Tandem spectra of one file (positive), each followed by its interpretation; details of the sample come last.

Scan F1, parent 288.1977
strong (>30%): 159.0678 162.0551 [C9H8NO2+] 288.1952 [C18H26NO2+ (precursor)]
medium (5-30%): 144.0423 160.0705 172.0756 [C11H10NO+] 173.0808 175.0616 186.0910 [C12H12NO+] 214.1223 [C14H16NO+ loss of C4H10O]
Annotation?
The ion is C18H26NO2+. Class: Quinolines and derivatives. It comes off at 29.8 min.

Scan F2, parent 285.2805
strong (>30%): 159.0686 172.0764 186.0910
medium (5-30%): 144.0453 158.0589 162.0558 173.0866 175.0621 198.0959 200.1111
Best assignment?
Unknown. It comes off at 29.8 min.

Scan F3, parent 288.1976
strong (>30%): 159.0676 288.1962 [C18H26NO2+ (precursor)]
medium (5-30%): 144.0443 [C9H6NO+] 158.0598 [C10H8NO+] 160.0712 162.0553 [C9H8NO2+] 172.0756 [C11H10NO+] 173.0814 186.0913 [C12H12NO+] 200.1045
Which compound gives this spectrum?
Level 3: related to the [M+H]+ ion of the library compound, CCCCCCCCCc1c(C)c(O)c2ccccc2[n+]1[O-], with -CH2 (-14.0157 Da). That gives C18H25NO2 ([M+H]+). The formula is firmer than the structure. It comes off at 29.9 min.

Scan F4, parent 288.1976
strong (>30%): 159.0682 186.0916 [C12H12NO+] 288.1961 [C18H26NO2+ (precursor)]
medium (5-30%): 144.0459 [C9H6NO+] 160.0690 162.0548 [C9H8NO2+] 172.0759 [C11H10NO+] 187.0947 188.0725 [C11H10NO2+] 270.1817
Which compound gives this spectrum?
The ion is C18H26NO2+. It comes off at 29.9 min.

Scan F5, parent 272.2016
strong (>30%): 159.0684 272.2009 [C18H26NO+ (precursor)]
medium (5-30%): 66.9077 106.0789 160.0740 172.0753 [C11H10NO+] 175.0953 183.0710 187.1010 208.9374
Annotation?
C18H26NO+; most likely C18H25NO as [M+H]+. No structure assigned. Class: Quinolines and derivatives. It comes off at 30.0 min.
Possible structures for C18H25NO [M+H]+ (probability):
- 0.43 2-Nonylquinolin-4(1h)-One, CCCCCCCCCc1cc(=O)c2ccccc2[nH]1
- 0.57 none of these

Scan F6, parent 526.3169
strong (>30%): 341.3040 [C21H41O3+] 342.3061
medium (5-30%): 111.1199 155.0086 173.0206 [C3H10O6P+] 267.2618 339.2987 340.3002 354.3033 [C21H40NO3+] 421.2745 [C21H42O6P+]
Identity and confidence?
The ion is C24H49NO9P+. Class: Glycerophospholipids. It comes off at 30.1 min.

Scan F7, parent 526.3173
strong (>30%): 155.0115 341.3058 [C21H41O3+]
medium (5-30%): 109.0979 267.2654 339.2881 [C21H39O3+] 340.2950 342.3063 343.3107 354.3020 [C21H40NO3+] 355.3079
What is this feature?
The ion is C24H49NO9P+. Class: Glycerophospholipids. It comes off at 30.2 min.

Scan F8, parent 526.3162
strong (>30%): 155.0103 [C3H8O5P+] 341.3059 [C21H41O3+] 342.3083
medium (5-30%): 95.0872 [C7H11+] 173.0205 [C3H10O6P+] 267.2724 339.2911 [C21H39O3+] 343.3135 354.3003 [C21H40NO3+] 355.3059
What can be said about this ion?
The ion is C24H49NO9P+. Class: Glycerophospholipids. It comes off at 30.7 min.

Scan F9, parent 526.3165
strong (>30%): 155.0103 [C3H8O5P+] 341.3073 [C21H41O3+]
medium (5-30%): 173.0199 [C3H10O6P+] 285.2783 [C18H37O2+] 339.2943 340.2905 342.3087 343.3166 354.3063 355.3027
What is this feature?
The ion is C24H49NO9P+. It comes off at 31.3 min.

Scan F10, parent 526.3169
strong (>30%): 155.0124 341.3051 [C21H41O3+]
medium (5-30%): 98.9850 [H4O4P+] 106.0516 109.0998 [C8H13+] 173.0195 [C3H10O6P+] 339.2905 [C21H39O3+] 342.3083 343.3134 354.3056
Identity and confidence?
The ion is C24H49NO9P+. Class: Glycerophospholipids. It comes off at 31.9 min.

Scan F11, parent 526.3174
strong (>30%): 341.3069 [C21H41O3+]
medium (5-30%): 106.0519 155.0096 [C3H8O5P+] 173.0203 [C3H10O6P+] 267.2664 [C18H35O+] 308.2946 [C20H38NO+] 339.2894 [C21H39O3+] 340.3023 342.3085 354.3053
Which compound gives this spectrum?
The ion is C24H49NO9P+. Class: Glycerophospholipids. It comes off at 32.1 min.

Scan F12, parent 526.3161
strong (>30%): 341.3060 [C21H41O3+] 342.3114
medium (5-30%): 95.0855 [C7H11+] 106.0521 155.0132 173.0208 [C3H10O6P+] 267.2760 308.3003 339.2892 [C21H39O3+] 354.3005 [C21H40NO3+]
Annotation?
The ion is C24H49NO9P+. Class: Glycerophospholipids. It comes off at 32.8 min.

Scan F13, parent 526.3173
strong (>30%): 341.3065 [C21H41O3+]
medium (5-30%): 106.0544 109.0979 155.0120 173.0233 267.2615 339.2821 342.3106 354.3037 421.2701 [C21H42O6P+]
Identity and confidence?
The ion is C24H49NO9P+. Class: Glycerophospholipids. It comes off at 33.2 min.

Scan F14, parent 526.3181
strong (>30%): 173.0216 [C3H10O6P+] 341.3068 [C21H41O3+]
medium (5-30%): 98.9831 [H4O4P+] 106.0512 [C3H8NO3+] 155.0110 [C3H8O5P+] 267.2723 268.2657 [C17H34NO+] 339.3043 342.3087 354.3088
What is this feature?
The ion is C24H49NO9P+. Class: Glycerophospholipids. It comes off at 33.4 min.

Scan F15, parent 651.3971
strong (>30%): 153.1302 171.1377 [C10H19O2+] 293.1240 [C12H21O8+]
medium (5-30%): 129.0525 147.0673 171.0658 [C8H11O4+] 189.1483 [C10H21O3+] 201.0774 [C9H13O5+] 239.0939 [C12H15O5+] 275.1140 [C12H19O7+]
Which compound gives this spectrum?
C32H59O13+; most likely C32H58O13 as [M+H]+. No structure assigned. Class: Fatty Acyls. It comes off at 33.6 min.
Possible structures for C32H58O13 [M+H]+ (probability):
- 0.49 Rha-Rha-C10-C10, CCCCCCCC(CC(=O)O)OC(=O)CC(CCCCCCC)OC1OC(C)C(O)C(O)C1OC1OC(C)C(O)C(O)C1O
- 0.08 CCCCCCCC(CC(=O)O)OC(=O)CC(CCCCCCC)OC1OC(C)C(O)C(OC2OC(C)C(O)C(O)C2O)C1O
- 0.43 none of these

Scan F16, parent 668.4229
strong (>30%): 129.0558 [C6H9O3+] 147.0620 153.1284 [C10H17O+] 171.1364 [C10H19O2+] 172.1416 239.0923 [C12H15O5+] 315.1042 381.2618 503.2463 527.3143
Identity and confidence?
The ion is C32H62NO13+. It comes off at 33.6 min.

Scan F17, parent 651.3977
strong (>30%): 129.0552 [C6H9O3+] 135.1171 [C10H15+] 147.0658 [C6H11O4+] 153.1282 [C10H17O+] 171.1374 [C10H19O2+] 275.1125 [C12H19O7+] 293.1218 [C12H21O8+]
medium (5-30%): 171.0667 [C8H11O4+] 172.1397 239.0922 [C12H15O5+]
Identity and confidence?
C32H59O13+; most likely C32H58O13 as [M+H]+. No structure assigned. Class: Fatty Acyls. It comes off at 33.7 min.
Possible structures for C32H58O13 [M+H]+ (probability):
- 0.49 Rha-Rha-C10-C10, CCCCCCCC(CC(=O)O)OC(=O)CC(CCCCCCC)OC1OC(C)C(O)C(O)C1OC1OC(C)C(O)C(O)C1O
- 0.08 CCCCCCCC(CC(=O)O)OC(=O)CC(CCCCCCC)OC1OC(C)C(O)C(OC2OC(C)C(O)C(O)C2O)C1O
- 0.43 none of these

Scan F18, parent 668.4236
strong (>30%): 147.0647 [C6H11O4+] 153.0544 [C8H9O3+] 153.1262 [C10H17O+] 171.1372 [C10H19O2+] 189.1462 315.1071 [C14H19O8+] 381.2630 527.3183
medium (5-30%): 172.1439 239.0937
Identity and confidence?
The ion is C32H62NO13+. It comes off at 33.7 min.

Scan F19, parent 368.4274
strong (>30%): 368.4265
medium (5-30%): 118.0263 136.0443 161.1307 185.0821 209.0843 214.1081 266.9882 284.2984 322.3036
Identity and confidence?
No annotation. It comes off at 33.7 min.

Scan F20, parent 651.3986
strong (>30%): 111.0444 [C6H7O2+] 129.0571 147.0652 [C6H11O4+] 153.1275 [C10H17O+] 171.1379 [C10H19O2+] 239.0910 [C12H15O5+] 257.1023 [C12H17O6+] 275.1138 [C12H19O7+] 293.1242 [C12H21O8+]
medium (5-30%): 171.0652 [C8H11O4+]
Which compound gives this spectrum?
C32H59O13+; most likely C32H58O13 as [M+H]+. No structure assigned. Class: Fatty Acyls. It comes off at 33.7 min.
Possible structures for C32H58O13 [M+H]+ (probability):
- 0.49 Rha-Rha-C10-C10, CCCCCCCC(CC(=O)O)OC(=O)CC(CCCCCCC)OC1OC(C)C(O)C(O)C1OC1OC(C)C(O)C(O)C1O
- 0.08 CCCCCCCC(CC(=O)O)OC(=O)CC(CCCCCCC)OC1OC(C)C(O)C(OC2OC(C)C(O)C(O)C2O)C1O
- 0.43 none of these

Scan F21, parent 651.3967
strong (>30%): 147.0654 [C6H11O4+] 153.1270 [C10H17O+] 171.1376 [C10H19O2+] 239.0930 [C12H15O5+] 293.1237 [C12H21O8+]
medium (5-30%): 129.0547 [C6H9O3+] 135.1169 [C10H15+] 153.0559 [C8H9O3+] 171.0677 275.1160
Best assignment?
C32H59O13+; most likely C32H58O13 as [M+H]+. No structure assigned. It comes off at 33.7 min.
Possible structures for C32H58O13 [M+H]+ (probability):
- 0.49 Rha-Rha-C10-C10, CCCCCCCC(CC(=O)O)OC(=O)CC(CCCCCCC)OC1OC(C)C(O)C(O)C1OC1OC(C)C(O)C(O)C1O
- 0.08 CCCCCCCC(CC(=O)O)OC(=O)CC(CCCCCCC)OC1OC(C)C(O)C(OC2OC(C)C(O)C(O)C2O)C1O
- 0.43 none of these

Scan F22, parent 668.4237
strong (>30%): 129.0558 [C6H9O3+] 147.0658 [C6H11O4+] 153.1281 [C10H17O+] 171.1377 [C10H19O2+] 381.2623
medium (5-30%): 172.1427 189.1491 [C10H21O3+] 315.1043 503.2534 527.3212
Which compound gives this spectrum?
The ion is C32H62NO13+. It comes off at 33.8 min.

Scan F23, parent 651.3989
strong (>30%): 129.0547 [C6H9O3+] 147.0656 [C6H11O4+] 153.1288 [C10H17O+] 171.1372 [C10H19O2+] 239.0933 [C12H15O5+] 293.1235 [C12H21O8+]
medium (5-30%): 111.0446 [C6H7O2+] 153.0548 [C8H9O3+] 171.0648 [C8H11O4+] 275.1136 [C12H19O7+]
What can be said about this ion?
C32H59O13+; most likely C32H58O13 as [M+H]+. No structure assigned. Class: Fatty Acyls. It comes off at 33.8 min.
Possible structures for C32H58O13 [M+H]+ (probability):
- 0.49 Rha-Rha-C10-C10, CCCCCCCC(CC(=O)O)OC(=O)CC(CCCCCCC)OC1OC(C)C(O)C(O)C1OC1OC(C)C(O)C(O)C1O
- 0.08 CCCCCCCC(CC(=O)O)OC(=O)CC(CCCCCCC)OC1OC(C)C(O)C(OC2OC(C)C(O)C(O)C2O)C1O
- 0.43 none of these

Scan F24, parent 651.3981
strong (>30%): 153.1274 [C10H17O+] 171.1389 [C10H19O2+] 239.0936 [C12H15O5+] 293.1240 [C12H21O8+]
medium (5-30%): 111.0459 129.0557 [C6H9O3+] 147.0654 [C6H11O4+] 189.1480 [C10H21O3+] 257.1035 [C12H17O6+] 275.1142 [C12H19O7+]
What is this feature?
C32H59O13+; most likely C32H58O13 as [M+H]+. No structure assigned. It comes off at 33.8 min.
Possible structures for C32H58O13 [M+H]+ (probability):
- 0.49 Rha-Rha-C10-C10, CCCCCCCC(CC(=O)O)OC(=O)CC(CCCCCCC)OC1OC(C)C(O)C(O)C1OC1OC(C)C(O)C(O)C1O
- 0.08 CCCCCCCC(CC(=O)O)OC(=O)CC(CCCCCCC)OC1OC(C)C(O)C(OC2OC(C)C(O)C(O)C2O)C1O
- 0.43 none of these

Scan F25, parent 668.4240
strong (>30%): 153.1291 [C10H17O+] 171.1384 [C10H19O2+] 381.2621 527.3223
medium (5-30%): 129.0551 [C6H9O3+] 147.0661 [C6H11O4+] 172.1403 189.1486 [C10H21O3+] 315.1033 [C21H15O3+] 503.2538
What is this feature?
C32H62NO13+; most likely C32H58O13 as [M+NH4]+. No structure assigned. It comes off at 33.9 min.
Possible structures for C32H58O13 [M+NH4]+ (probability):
- 0.47 Rha-Rha-C10-C10, CCCCCCCC(CC(=O)O)OC(=O)CC(CCCCCCC)OC1OC(C)C(O)C(O)C1OC1OC(C)C(O)C(O)C1O
- 0.12 CCCCCCCC(CC(=O)O)OC(=O)CC(CCCCCCC)OC1OC(C)C(O)C(OC2OC(C)C(O)C(O)C2O)C1O
- 0.41 none of these

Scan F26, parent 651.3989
strong (>30%): 129.0551 [C6H9O3+] 147.0669 [C6H11O4+] 153.0537 [C8H9O3+] 153.1285 [C10H17O+] 171.1381 [C10H19O2+] 189.1489 [C10H21O3+] 239.0927 [C12H15O5+] 275.1145 [C12H19O7+] 293.1220 [C12H21O8+]
medium (5-30%): 172.1382
What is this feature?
C32H59O13+; most likely C32H58O13 as [M+H]+. No structure assigned. Class: Fatty Acyls. It comes off at 33.9 min.
Possible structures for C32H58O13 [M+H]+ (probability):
- 0.49 Rha-Rha-C10-C10, CCCCCCCC(CC(=O)O)OC(=O)CC(CCCCCCC)OC1OC(C)C(O)C(O)C1OC1OC(C)C(O)C(O)C1O
- 0.08 CCCCCCCC(CC(=O)O)OC(=O)CC(CCCCCCC)OC1OC(C)C(O)C(OC2OC(C)C(O)C(O)C2O)C1O
- 0.43 none of these

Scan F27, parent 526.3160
strong (>30%): 341.3056 [C21H41O3+]
medium (5-30%): 95.0858 [C7H11+] 155.0082 173.0191 260.0516 267.2632 339.2850 342.3061 344.3093 354.3036 [C21H40NO3+]
What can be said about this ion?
The ion is C24H49NO9P+. Class: Glycerophospholipids. It comes off at 33.9 min.

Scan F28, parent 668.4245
strong (>30%): 153.1284 [C10H17O+] 171.1378 [C10H19O2+] 189.1495 [C10H21O3+] 315.1030 [C21H15O3+] 381.2626 503.2485 527.3242
medium (5-30%): 111.0455 [C6H7O2+] 129.0539 [C6H9O3+] 172.1400
Identity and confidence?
The ion is C32H62NO13+. It comes off at 33.9 min.

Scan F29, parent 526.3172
strong (>30%): 341.3071 [C21H41O3+]
medium (5-30%): 106.0480 155.0109 [C3H8O5P+] 198.9804 [C7H4O5P+] 249.2642 265.1710 339.2847 342.3109 354.3059 437.1972
What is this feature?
The ion is C24H49NO9P+. Class: Glycerophospholipids. It comes off at 34.3 min.

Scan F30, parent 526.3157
strong (>30%): 341.3065 [C21H41O3+] 342.3134
medium (5-30%): 121.1036 155.0099 [C3H8O5P+] 167.1456 173.0236 249.2497 267.2662 [C18H35O+] 354.3038 437.2096
What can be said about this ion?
The ion is C24H49NO9P+. Class: Glycerophospholipids. It comes off at 34.4 min.

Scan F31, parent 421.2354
strong (>30%): 146.9823 [C2H5NaO4P+] 221.0556 321.1440 [C12H27NaO6P+] 421.2340 [C18H39NaO7P+ (precursor)]
medium (5-30%): 95.0820 120.9680 [C2H2O4P+] 203.0425 [C6H13NaO4P+] 222.0571 265.0836 [C8H19NaO6P+] 322.1445
Identity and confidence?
C18H39NaO7P+; most likely C18H39O7P as [M+Na]+. No structure assigned. Class: Organic phosphoric acids and derivatives. It comes off at 35.4 min.
Possible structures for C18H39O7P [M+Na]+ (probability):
- 0.16 Tri(butoxyethyl)phosphate, CCCCOCCOP(=O)(OCCOCCCC)OCCOCCCC
- 0.84 none of these

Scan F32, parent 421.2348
strong (>30%): 146.9816 [C2H5NaO4P+] 221.0520 321.1454 [C12H27NaO6P+]
medium (5-30%): 141.0918 [C8H13O2+] 142.0922 177.1682 203.0446 [C6H13NaO4P+] 222.0587 279.1249 322.1476
Identity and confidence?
Level 3: C18H39O7P | [M+Na]+ | Tri(butoxyethyl)phosphate or isomer | CCCCOCCOP(=O)(OCCOCCCC)OCCOCCCC. Belongs to Organic acids and derivatives / Organic phosphoric acids and derivatives. It comes off at 35.4 min.

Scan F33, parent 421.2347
strong (>30%): 146.9824 [C2H5NaO4P+] 221.0573 321.1449 [C12H27NaO6P+] 421.2301 [C18H39NaO7P+ (precursor)]
medium (5-30%): 120.9703 149.0235 177.1762 203.0513 221.0216 419.2892
Identity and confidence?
C18H39NaO7P+; most likely C18H39O7P as [M+Na]+. No structure assigned. It comes off at 35.4 min.
Possible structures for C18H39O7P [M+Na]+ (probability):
- 0.16 Tri(butoxyethyl)phosphate, CCCCOCCOP(=O)(OCCOCCCC)OCCOCCCC
- 0.84 none of these

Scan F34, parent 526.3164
strong (>30%): 341.3069 [C21H41O3+]
medium (5-30%): 106.0533 155.0109 [C3H8O5P+] 173.0237 209.0472 242.0389 267.2738 339.2897 [C21H39O3+] 342.3096 354.2968
Identity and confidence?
The ion is C24H49NO9P+. Class: Glycerophospholipids. It comes off at 35.4 min.

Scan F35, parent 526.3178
strong (>30%): 341.3066 [C21H41O3+]
medium (5-30%): 98.9902 106.0522 155.0103 [C3H8O5P+] 173.0213 [C3H10O6P+] 267.2690 [C18H35O+] 339.2885 [C21H39O3+] 342.3105 343.3191 [C21H43O3+] 354.3130
Best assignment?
The ion is C24H49NO9P+. Class: Glycerophospholipids. It comes off at 35.5 min.

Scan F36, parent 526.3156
strong (>30%): 341.3063 [C21H41O3+]
medium (5-30%): 98.9786 111.1187 155.0104 [C3H8O5P+] 173.0228 267.2716 285.2827 340.2971 342.3068 354.3038
What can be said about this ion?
The ion is C24H49NO9P+. Class: Glycerophospholipids. It comes off at 35.7 min.

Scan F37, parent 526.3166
strong (>30%): 341.3029 [C21H41O3+] 342.3070
medium (5-30%): 99.1140 106.0486 [C3H8NO3+] 135.1199 155.0089 163.1521 173.0182 339.2939 343.3126
Identity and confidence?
The ion is C24H49NO9P+. Class: Glycerophospholipids. It comes off at 36.2 min.

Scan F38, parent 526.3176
strong (>30%): 341.3061 [C21H41O3+]
medium (5-30%): 106.0525 109.1030 155.0110 [C3H8O5P+] 173.0224 193.0531 267.2676 [C18H35O+] 283.1846 339.2882 [C21H39O3+] 342.3099
Annotation?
The ion is C24H49NO9P+. Class: Glycerophospholipids. It comes off at 36.4 min.

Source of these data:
Sample origin: Pseudomonas aeruginosa
Instrument: maXis
Preparation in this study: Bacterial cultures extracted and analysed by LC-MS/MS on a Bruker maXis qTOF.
Genotype: phzF2 transposon insertion mutant
Strain: PAO1 phzF2 transposon mutant
Title: Paeruginosa PAO1 - PhzF2 metabolomics
